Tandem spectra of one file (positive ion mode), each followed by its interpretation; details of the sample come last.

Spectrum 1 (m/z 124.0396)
strong (>30%): 80.0502 [C5H6N+] 96.0450 [C5H6NO+] 124.0397 [C6H6NO2+ precursor]
medium (5-30%): 53.0394 [C4H5+] 78.0346 [C5H4N+] 81.0535
weak (<5%): 68.0503 [C4H6N+] 97.0482 111.0211 111.0318
ID: Level 2: nicotinic acid | C6H5NO2 | [M+H]+ | O=C(O)c1cccnc1 Ambiguous: Isonicotinic acid (O=C(O)c1ccncc1) fits too. Class: Organoheterocyclic compounds > Pyridines and derivatives. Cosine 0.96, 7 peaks. It comes off at 1.1 min.

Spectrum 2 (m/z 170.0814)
strong (>30%): 93.0579 [C6H7N+•] 97.0082 134.0603 [C8H8NO+] 152.0710 [C8H10NO2+]
medium (5-30%): 55.9352 65.0393 [C5H5+] 79.0549 [C6H7+] 85.0768 92.0501 [C6H6N+] 146.9614
ID: Ion formula C8H12NO3+; adduct and structure open. This ion alone may not settle the call. It comes off at 1.2 min.

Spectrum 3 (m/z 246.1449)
strong (>30%): 70.0659 [C4H8N+] 84.0450 [C4H6NO+] 86.0970 [C5H12N+]
medium (5-30%): 55.0547 [C4H7+] 56.0499 [C3H6N+] 71.0689 72.0810 [C4H10N+] 84.0810 [C5H10N+] 116.0709 [C5H10NO2+] 133.0609 [C4H9N2O3+]
ID: Ion C10H20N3O4+, likely [M+H]+ of C10H19N3O4; structure open. Class: Carboxylic acids and derivatives. It comes off at 1.2 min.
Possible structures for C10H19N3O4 [M+H]+ (probability): Ile-Asn, CCC(C)C(N)C(=O)NC(CC(N)=O)C(=O)O 30%; leucylasparagine, CC(C)CC(N)C(=O)NC(CC(N)=O)C(=O)O 10%; none of these 60%

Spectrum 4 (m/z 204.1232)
strong (>30%): 58.0660 [C3H8N+] 60.0816 [C3H10N+] 65.0393 [C5H5+] 85.0291 [C4H5O2+] 95.0134 [C5H3O2+] 97.0078 99.0444 [C5H7O2+] 145.0498 [C6H9O4+] 149.0237
medium (5-30%): 71.0494 [C4H7O+]
ID: Ion formula C9H18NO4+; adduct and structure open. It comes off at 1.2 min.

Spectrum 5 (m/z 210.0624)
strong (>30%): 153.0409 [C5H5N4O2+] 164.0568 [C6H6N5O+]
medium (5-30%): 79.0544 80.0246 [C3H2N3+] 81.0700 91.0545 93.0701 110.0354 [C4H4N3O+] 135.0303 [C5H3N4O+] 154.0248 [C5H4N3O3+]
ID: Ion C7H8N5O3+, likely [M+H]+ of C7H7N5O3; structure open. It comes off at 1.2 min.
Possible structures for C7H7N5O3 [M+H]+ (probability): O=C(O)CN=c1nc(O)c2nc[nH]c2[nH]1 44%; 6,7-dihydroxy-1,5,6,7-tetrahydroimidazo[1,2-a]purin-9-one, O=c1c2[nH]cnc2nc2n1C(O)C(O)N2 19%; O=C(CO)Nc1nc2nc[nH]c2c(=O)[nH]1 (in silico) 4%; none of these 33%

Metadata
Instrument: Thermo-Fisher Q-Orbitrap MS/MS
Preparation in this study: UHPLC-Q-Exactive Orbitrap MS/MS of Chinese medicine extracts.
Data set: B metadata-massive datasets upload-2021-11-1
